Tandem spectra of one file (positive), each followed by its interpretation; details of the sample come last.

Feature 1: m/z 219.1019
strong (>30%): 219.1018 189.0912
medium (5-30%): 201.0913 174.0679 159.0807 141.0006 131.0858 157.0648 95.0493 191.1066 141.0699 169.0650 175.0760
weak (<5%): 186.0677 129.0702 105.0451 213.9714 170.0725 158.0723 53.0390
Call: Composition C13H15O3+; not identified further. (p = 1.00). tR 4.7 min. Collision energy 30.
Annotated peaks: m/z 95.0493 C6H7O+; m/z 129.0702 C10H9+ loss of C3H6O3; m/z 131.0858 C10H11+ loss of C3H4O3; m/z 141.0699 C11H9+ loss of C2H6O3; m/z 157.0648 C11H9O+ loss of C2H6O2; m/z 159.0807 C11H11O+ loss of C2H4O2; m/z 169.0650 C12H9O+ loss of CH6O2; m/z 174.0679 C11H10O2+•; m/z 175.0760 C11H11O2+ loss of C2H4O; m/z 189.0912 C12H13O2+ loss of CH2O; m/z 191.1066 C12H15O2+ loss of CO; m/z 201.0913 C13H13O2+ loss of H2O; m/z 219.1018 C13H15O3+ (precursor)

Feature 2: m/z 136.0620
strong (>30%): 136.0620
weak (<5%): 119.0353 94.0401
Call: Composition C5H6N5+; not identified further. (p = 1.00). tR 4.4 min. Collision energy 30.
Annotated peaks: m/z 94.0401 C4H4N3+ loss of CH2N2; m/z 119.0353 C5H3N4+ loss of NH3; m/z 136.0620 C5H6N5+ (precursor)

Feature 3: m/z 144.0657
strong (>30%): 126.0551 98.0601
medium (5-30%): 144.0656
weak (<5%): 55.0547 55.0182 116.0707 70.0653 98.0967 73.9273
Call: Composition C6H10NO3+; not identified further. (p = 1.00). tR 4.5 min. Collision energy 30.
Annotated peaks: m/z 55.0547 C4H7+ loss of C2H3NO3; m/z 98.0601 C5H8NO+ loss of CH2O2; m/z 126.0551 C6H8NO2+ loss of H2O; m/z 144.0656 C6H10NO3+ (precursor)

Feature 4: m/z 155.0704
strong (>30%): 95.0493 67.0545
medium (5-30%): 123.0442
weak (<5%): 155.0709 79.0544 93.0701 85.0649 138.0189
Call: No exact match. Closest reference: Vanylglycol, COc1cc(C(O)CO)ccc1O ([M+H-H2O]+ 167.0703), shifted by -12.0000 (-C). (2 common, 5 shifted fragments) That gives C8H11O3+. Treat the relationship as a lead only. tR 4.8 min. Collision energy 30.
Annotated peaks: m/z 67.0545 C5H7+ loss of C3H4O3; m/z 79.0544 C6H7+ loss of C2H4O3; m/z 85.0649 C5H9O+ loss of C3H2O2; m/z 93.0701 C7H9+ loss of CH2O3; m/z 95.0493 C6H7O+ loss of C2H4O2; m/z 123.0442 C7H7O2+ loss of CH4O; m/z 155.0709 C8H11O3+ (precursor)

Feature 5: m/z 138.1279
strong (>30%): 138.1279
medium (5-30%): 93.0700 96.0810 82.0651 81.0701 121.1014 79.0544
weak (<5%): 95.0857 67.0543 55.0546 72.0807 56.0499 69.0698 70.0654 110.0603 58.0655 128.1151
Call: Composition C9H16N+; not identified further. (p = 0.98). tR 4.8 min. Collision energy 30.
Annotated peaks: m/z 55.0546 C4H7+ loss of C5H9N; m/z 56.0499 C3H6N+ loss of C6H10; m/z 58.0655 C3H8N+ loss of C6H8; m/z 67.0543 C5H7+ loss of C4H9N; m/z 69.0698 C5H9+ loss of C4H7N; m/z 70.0654 C4H8N+ loss of C5H8; m/z 72.0807 C4H10N+ loss of C5H6; m/z 79.0544 C6H7+ loss of C3H9N; m/z 81.0701 C6H9+ loss of C3H7N; m/z 82.0651 C5H8N+ loss of C4H8; m/z 93.0700 C7H9+ loss of C2H7N; m/z 95.0857 C7H11+ loss of C2H5N; m/z 96.0810 C6H10N+ loss of C3H6; m/z 121.1014 C9H13+ loss of NH3; m/z 138.1279 C9H16N+ (precursor)

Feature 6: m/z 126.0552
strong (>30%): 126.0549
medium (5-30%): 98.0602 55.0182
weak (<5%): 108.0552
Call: Composition C6H8NO2+; not identified further. (p = 0.99). tR 4.5 min. Collision energy 30.
Annotated peaks: m/z 55.0182 C3H3O+ loss of C3H5NO; m/z 98.0602 C5H8NO+ loss of CO; m/z 126.0549 C6H8NO2+ (precursor)

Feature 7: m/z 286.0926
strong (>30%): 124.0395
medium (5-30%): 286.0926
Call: Composition C12H16NO7+; not identified further. (p = 1.00). tR 4.7 min. Collision energy 30.
Structure candidates, most likely first: N-Glucosylnicotinate, O=C(O)c1ccc[n+](C2OC(CO)C(O)C(O)C2O)c1 as [M]+ 0.15; O=CC(O)C(O)C(O)C(O)COC(=O)c1ccncc1 as [M+H]+ 0.07; Buchananine, O=C(OCC1OC(O)C(O)C(O)C1O)c1cccnc1 as [M+H]+ 0.04; other 0.74
Annotated peaks: m/z 124.0395 C6H6NO2+; m/z 286.0926 C12H16NO7+ (precursor)

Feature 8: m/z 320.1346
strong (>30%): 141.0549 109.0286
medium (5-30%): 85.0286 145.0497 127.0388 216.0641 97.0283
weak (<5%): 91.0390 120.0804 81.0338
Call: Ion C13H22NO8+, likely [M+NH4]+ of C13H18O8; structure open. Likely class: Organooxygen compounds. (p = 0.98). tR 4.7 min. Collision energy 30.
Structure candidates for C13H18O8 [M+NH4]+, most likely first: Methoxybenzenediol + O-Hex, COc1cc(O)ccc1OC1OC(CO)C(O)C(O)C1O 0.26; COc1cc(O)cc(OC2OC(CO)C(O)C(O)C2O)c1 0.13; Tachioside, COc1cc(OC2OC(CO)C(O)C(O)C2O)ccc1O 0.12; COc1ccc(O)c(OC2OC(CO)C(O)C(O)C2O)c1 0.07; COc1c(O)cccc1OC1OC(CO)C(O)C(O)C1O 0.06; other 0.36
Annotated peaks: m/z 85.0286 C4H5O2+; m/z 97.0283 C5H5O2+; m/z 109.0286 C6H5O2+; m/z 127.0388 C6H7O3+; m/z 141.0549 C7H9O3+; m/z 145.0497 C6H9O4+

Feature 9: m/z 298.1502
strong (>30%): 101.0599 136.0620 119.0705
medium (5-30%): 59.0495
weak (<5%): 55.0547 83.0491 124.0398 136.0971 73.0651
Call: Ion C11H24NO8+, likely [M+NH4]+ of C11H20O8; structure open. (p = 0.99). tR 4.7 min. Collision energy 30.
Annotated peaks: m/z 55.0547 C4H7+; m/z 59.0495 C3H7O+; m/z 101.0599 C5H9O2+; m/z 119.0705 C5H11O3+

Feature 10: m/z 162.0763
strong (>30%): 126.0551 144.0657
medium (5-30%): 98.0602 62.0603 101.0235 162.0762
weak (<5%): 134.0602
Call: Ion C6H12NO4+, likely [M+H]+ of C6H11NO4; structure open. (p = 1.00). tR 4.5 min. Collision energy 30.
Structure candidates for C6H11NO4 [M+H]+, most likely first: 4-(2-hydroxyethylamino)-4-oxobutanoic acid, O=C(O)CCC(=O)NCCO 0.32; 4-(2-aminoethoxy)-4-oxobutanoic acid, NCCOC(=O)CCC(=O)O 0.10; other 0.58
Annotated peaks: m/z 62.0603 C2H8NO+; m/z 98.0602 C5H8NO+ loss of CH2O2 + H2O; m/z 101.0235 C4H5O3+ loss of C2H7NO; m/z 126.0551 C6H8NO2+ loss of 2 H2O; m/z 144.0657 C6H10NO3+ loss of H2O; m/z 162.0762 C6H12NO4+ (precursor)

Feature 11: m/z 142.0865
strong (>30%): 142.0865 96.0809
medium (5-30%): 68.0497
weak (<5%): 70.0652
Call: Composition C7H12NO2+; not identified further. Likely class: Carboxylic acids and derivatives. (p = 1.00). tR 4.8 min. Collision energy 30.
Annotated peaks: m/z 68.0497 C4H6N+ loss of C3H6O2; m/z 70.0652 C4H8N+ loss of C3H4O2; m/z 96.0809 C6H10N+ loss of CH2O2; m/z 142.0865 C7H12NO2+ (precursor)

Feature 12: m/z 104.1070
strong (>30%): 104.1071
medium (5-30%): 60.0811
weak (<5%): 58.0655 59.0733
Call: Best structure, with high confidence: Choline, C[N+](C)(C)CCO (C5H14NO, [M]+). Likely class: Organonitrogen compounds. (p = 0.93). tR 4.8 min. Collision energy 30.
Structure candidates for C5H14NO [M]+, most likely first: Choline, C[N+](C)(C)CCO 0.93; other 0.07
Annotated peaks: m/z 58.0655 C3H8N+ dimethyliminium; m/z 60.0811 C3H10N+ protonated trimethylamine; m/z 104.1071 C5H14NO+ (precursor)

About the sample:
Organism: Arabidopsis thaliana
Mass spectrometer: Thermo Q Exactive HF hybrid Orbitrap
This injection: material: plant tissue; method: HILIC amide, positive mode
Data set: Arabidopsis Nit1 knockout metabolomics
